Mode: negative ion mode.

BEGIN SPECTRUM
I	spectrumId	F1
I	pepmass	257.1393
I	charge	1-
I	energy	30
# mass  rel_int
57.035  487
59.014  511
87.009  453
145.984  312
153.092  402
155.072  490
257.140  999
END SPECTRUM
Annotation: Ion formula C13H21O5-; adduct and structure open. Estimated probability 0.97. tR 9.6 min.
Peak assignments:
57.035 C3H5O-
59.014 C2H3O2-
87.009 C3H3O3-
153.092 C9H13O2-
155.072 C8H11O3-
257.140 C13H21O5- (precursor)

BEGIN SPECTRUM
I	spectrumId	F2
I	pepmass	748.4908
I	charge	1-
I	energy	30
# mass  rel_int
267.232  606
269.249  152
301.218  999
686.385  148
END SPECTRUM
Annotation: Best ion formula, uncertain: C42H71NO8P-. tR 9.6 min.
Peak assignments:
267.232 C17H31O2-
269.249 C17H33O2-
301.218 C20H29O2-

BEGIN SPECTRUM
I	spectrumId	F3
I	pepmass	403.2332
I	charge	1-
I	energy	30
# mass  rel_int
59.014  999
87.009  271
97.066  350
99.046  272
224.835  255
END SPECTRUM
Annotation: Ion formula C20H35O8-; adduct and structure open. Estimated probability 0.97. tR 9.6 min.
Peak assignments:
59.014 C2H3O2-
87.009 C3H3O3-
97.066 C6H9O-
99.046 C5H7O2-

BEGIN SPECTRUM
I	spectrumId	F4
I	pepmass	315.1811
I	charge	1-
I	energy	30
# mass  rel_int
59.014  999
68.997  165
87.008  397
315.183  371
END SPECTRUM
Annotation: Ion formula C16H27O6-; adduct and structure open. Estimated probability 0.93. tR 9.6 min.
Peak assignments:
59.014 C2H3O2-
87.008 C3H3O3-
315.183 C16H27O6- (precursor)

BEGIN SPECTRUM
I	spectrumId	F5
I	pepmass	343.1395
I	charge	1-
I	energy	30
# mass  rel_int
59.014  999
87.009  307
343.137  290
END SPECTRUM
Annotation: Ion formula C16H23O8-; adduct and structure open. Estimated probability 0.98. tR 9.6 min.
Peak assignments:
59.014 C2H3O2-
87.009 C3H3O3-
343.137 C16H23O8- (precursor)

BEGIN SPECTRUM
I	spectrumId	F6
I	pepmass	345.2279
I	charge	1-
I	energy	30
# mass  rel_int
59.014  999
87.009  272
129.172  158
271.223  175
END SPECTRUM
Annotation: Ion formula C18H33O6-; adduct and structure open. Estimated probability 0.99. tR 9.6 min.
Peak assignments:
59.014 C2H3O2-
87.009 C3H3O3-

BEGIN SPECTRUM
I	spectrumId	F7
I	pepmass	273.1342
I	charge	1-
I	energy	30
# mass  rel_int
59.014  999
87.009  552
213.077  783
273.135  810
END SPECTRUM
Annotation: Ion formula C13H21O6-; adduct and structure open. Estimated probability 0.99. tR 9.6 min.
Peak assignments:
59.014 C2H3O2-
87.009 C3H3O3-
213.077 C10H13O5- loss of C3H8O
273.135 C13H21O6- (precursor)

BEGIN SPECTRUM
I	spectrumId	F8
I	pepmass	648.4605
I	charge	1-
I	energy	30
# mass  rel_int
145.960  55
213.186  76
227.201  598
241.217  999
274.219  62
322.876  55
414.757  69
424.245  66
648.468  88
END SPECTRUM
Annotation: Ion C34H67NO8P-, likely [M-H]- of C34H68NO8P; structure open. Likely class: Glycerophospholipids. Estimated probability 0.98. tR 9.6 min.
Peak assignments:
213.186 C13H25O2-
227.201 C14H27O2-
241.217 C15H29O2-
648.468 C34H67NO8P- (precursor)

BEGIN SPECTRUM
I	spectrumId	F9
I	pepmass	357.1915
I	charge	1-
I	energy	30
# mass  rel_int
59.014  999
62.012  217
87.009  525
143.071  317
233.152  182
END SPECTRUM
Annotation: Ion formula C18H29O7-; adduct and structure open. Estimated probability 0.99. tR 9.6 min.
Peak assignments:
59.014 C2H3O2-
87.009 C3H3O3-
143.071 C7H11O3-

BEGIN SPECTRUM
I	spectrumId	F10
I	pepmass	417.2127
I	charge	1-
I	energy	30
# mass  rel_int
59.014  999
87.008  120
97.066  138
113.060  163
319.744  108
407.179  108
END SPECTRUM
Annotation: Ion formula C20H33O9-; adduct and structure open. Estimated probability 0.97. tR 9.6 min.
Peak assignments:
59.014 C2H3O2-
87.008 C3H3O3-
97.066 C6H9O-
113.060 C6H9O2-

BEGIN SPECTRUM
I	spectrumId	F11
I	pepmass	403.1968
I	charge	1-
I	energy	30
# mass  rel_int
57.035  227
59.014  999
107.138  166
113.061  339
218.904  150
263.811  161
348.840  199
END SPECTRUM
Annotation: Ion formula C19H31O9-; adduct and structure open. Estimated probability 0.97. tR 9.6 min.
Peak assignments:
57.035 C3H5O-
59.014 C2H3O2-
113.061 C6H9O2-

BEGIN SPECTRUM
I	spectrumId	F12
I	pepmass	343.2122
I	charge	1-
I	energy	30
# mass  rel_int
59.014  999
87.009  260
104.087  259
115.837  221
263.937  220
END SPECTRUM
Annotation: Ion formula C18H31O6-; adduct and structure open. Estimated probability 0.98. tR 9.7 min.
Peak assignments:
59.014 C2H3O2-
87.009 C3H3O3-

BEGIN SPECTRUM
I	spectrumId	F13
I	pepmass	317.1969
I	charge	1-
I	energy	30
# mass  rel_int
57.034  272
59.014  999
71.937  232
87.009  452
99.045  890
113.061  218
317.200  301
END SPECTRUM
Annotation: Ion formula C16H29O6-; adduct and structure open. Estimated probability 0.98. tR 9.7 min.
Peak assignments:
57.034 C3H5O-
59.014 C2H3O2-
87.009 C3H3O3-
99.045 C5H7O2-
113.061 C6H9O2-
317.200 C16H29O6- (precursor)

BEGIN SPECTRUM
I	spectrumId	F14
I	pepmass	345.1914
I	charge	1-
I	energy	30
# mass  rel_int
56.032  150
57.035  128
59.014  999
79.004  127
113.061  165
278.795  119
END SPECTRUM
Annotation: Ion formula C17H29O7-; adduct and structure open. Estimated probability 0.98. tR 9.7 min.
Peak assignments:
57.035 C3H5O-
59.014 C2H3O2-
79.004 CH3O4-
113.061 C6H9O2-

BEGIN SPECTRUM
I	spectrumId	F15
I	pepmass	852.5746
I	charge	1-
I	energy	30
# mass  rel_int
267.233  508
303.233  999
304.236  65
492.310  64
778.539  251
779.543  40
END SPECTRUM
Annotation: Fragments are those of a phosphatidylcholine. Mass fits PC 17:1_20:4, C45H80NO8P, as [M+CH3COO]-. tR 9.7 min.
Peak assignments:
267.233 C17H31O2-
303.233 C20H31O2-
492.310 C24H47NO7P-
778.539 C44H77NO8P- loss of C3H6O2

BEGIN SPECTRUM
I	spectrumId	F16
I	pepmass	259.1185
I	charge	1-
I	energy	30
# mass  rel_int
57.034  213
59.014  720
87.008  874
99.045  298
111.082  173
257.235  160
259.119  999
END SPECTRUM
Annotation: Ion formula C12H19O6-; adduct and structure open. Estimated probability 1.00. tR 9.7 min.
Peak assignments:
57.034 C3H5O-
59.014 C2H3O2-
87.008 C3H3O3-
99.045 C5H7O2-
111.082 C7H11O-
259.119 C12H19O6- (precursor)

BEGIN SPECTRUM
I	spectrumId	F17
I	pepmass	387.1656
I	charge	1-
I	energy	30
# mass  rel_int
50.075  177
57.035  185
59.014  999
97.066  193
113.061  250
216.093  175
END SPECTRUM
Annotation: Ion formula C18H27O9-; adduct and structure open. Estimated probability 0.99. tR 9.7 min.
Peak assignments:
57.035 C3H5O-
59.014 C2H3O2-
97.066 C6H9O-
113.061 C6H9O2-

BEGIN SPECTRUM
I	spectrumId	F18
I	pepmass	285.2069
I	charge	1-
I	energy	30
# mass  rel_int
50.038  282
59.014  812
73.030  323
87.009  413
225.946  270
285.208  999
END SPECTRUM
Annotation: Ion formula C16H29O4-; adduct and structure open. Estimated probability 0.99. tR 9.7 min.
Peak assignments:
59.014 C2H3O2-
73.030 C3H5O2-
87.009 C3H3O3-
285.208 C16H29O4- (precursor)

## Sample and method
Sample origin: Caenorhabditis elegans
Acquired on: Thermo Orbitrap ID-X Tribrid
Preparation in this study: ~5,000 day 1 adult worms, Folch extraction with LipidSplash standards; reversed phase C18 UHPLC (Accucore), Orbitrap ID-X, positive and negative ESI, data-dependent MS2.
Sample: genotype: wild type; time: day 1 adult; medium: NGM plates with OP50, 51 mM NaCl; material: whole worms (day 1 adults); method: negative mode lipidomics, C18
Title: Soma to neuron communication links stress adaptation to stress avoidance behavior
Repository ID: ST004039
